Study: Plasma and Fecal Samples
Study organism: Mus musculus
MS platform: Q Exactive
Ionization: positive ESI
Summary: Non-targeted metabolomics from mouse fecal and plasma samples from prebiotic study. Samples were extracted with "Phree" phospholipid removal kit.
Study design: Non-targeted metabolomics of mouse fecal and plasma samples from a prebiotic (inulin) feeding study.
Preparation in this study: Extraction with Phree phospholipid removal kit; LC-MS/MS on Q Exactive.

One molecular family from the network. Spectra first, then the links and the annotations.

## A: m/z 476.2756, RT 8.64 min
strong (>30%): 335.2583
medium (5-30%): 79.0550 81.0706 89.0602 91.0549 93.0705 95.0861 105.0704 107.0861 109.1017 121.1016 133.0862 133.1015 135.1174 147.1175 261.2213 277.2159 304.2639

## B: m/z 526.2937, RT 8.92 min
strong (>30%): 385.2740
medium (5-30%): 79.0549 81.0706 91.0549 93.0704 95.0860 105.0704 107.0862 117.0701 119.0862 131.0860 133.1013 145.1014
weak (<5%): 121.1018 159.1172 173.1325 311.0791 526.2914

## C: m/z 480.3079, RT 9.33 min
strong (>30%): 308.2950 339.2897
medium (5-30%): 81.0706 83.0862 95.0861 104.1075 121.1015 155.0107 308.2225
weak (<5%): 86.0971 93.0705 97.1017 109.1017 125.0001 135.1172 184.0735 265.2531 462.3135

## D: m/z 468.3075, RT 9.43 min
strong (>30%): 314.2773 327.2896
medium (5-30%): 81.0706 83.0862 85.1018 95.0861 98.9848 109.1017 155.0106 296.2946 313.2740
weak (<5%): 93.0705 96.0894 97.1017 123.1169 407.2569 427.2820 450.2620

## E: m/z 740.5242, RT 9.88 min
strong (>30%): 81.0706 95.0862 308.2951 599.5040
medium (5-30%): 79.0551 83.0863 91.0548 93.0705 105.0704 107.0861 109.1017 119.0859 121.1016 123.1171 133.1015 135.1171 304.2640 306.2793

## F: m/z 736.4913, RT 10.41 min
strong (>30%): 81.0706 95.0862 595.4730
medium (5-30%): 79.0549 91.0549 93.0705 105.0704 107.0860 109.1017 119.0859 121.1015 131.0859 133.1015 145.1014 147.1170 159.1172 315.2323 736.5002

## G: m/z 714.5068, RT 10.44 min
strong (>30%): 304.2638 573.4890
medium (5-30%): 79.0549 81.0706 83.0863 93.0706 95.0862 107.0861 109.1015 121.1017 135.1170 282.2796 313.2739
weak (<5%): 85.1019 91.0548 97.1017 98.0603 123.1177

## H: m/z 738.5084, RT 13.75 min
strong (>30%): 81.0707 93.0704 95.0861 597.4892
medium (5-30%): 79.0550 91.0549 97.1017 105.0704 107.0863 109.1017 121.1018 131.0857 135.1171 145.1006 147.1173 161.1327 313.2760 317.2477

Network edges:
C = D +C (12.0004)
E = C +C18H28O (260.2163)
E = H +H2 (2.0158)
E = G +C2H2 (26.0173)
H = B +C14H28O (212.2147)
F = B +C14H26O (210.1976)
F = A +C18H28O (260.2157)

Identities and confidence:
C: Lipid: LPE 18:1 (C23H46NO7P, [M+H]+).
D: Lipid: LPE 17:0 (C22H46NO7P, [M+H]+). Branching and the place of the chain on the backbone are not determined.
E: Fragments are those of a phosphatidylethanolamine. Mass fits PE 36:4, C41H74NO8P, as [M+H]+.
H: Lipid: PE 36:5 (C41H72NO8P, [M+H]+).
G: Lipid: PE 34:3 (C39H72NO8P, [M+H]+).
B: Lipid: LPE 22:6 (C27H44NO7P, [M+H]+).
F: Level 3: PE 36:6 | C41H70NO8P | [M+H]+.
A: lysophosphatidylethanolamine; LPE 18:3; C23H42NO7P; [M+H]+.
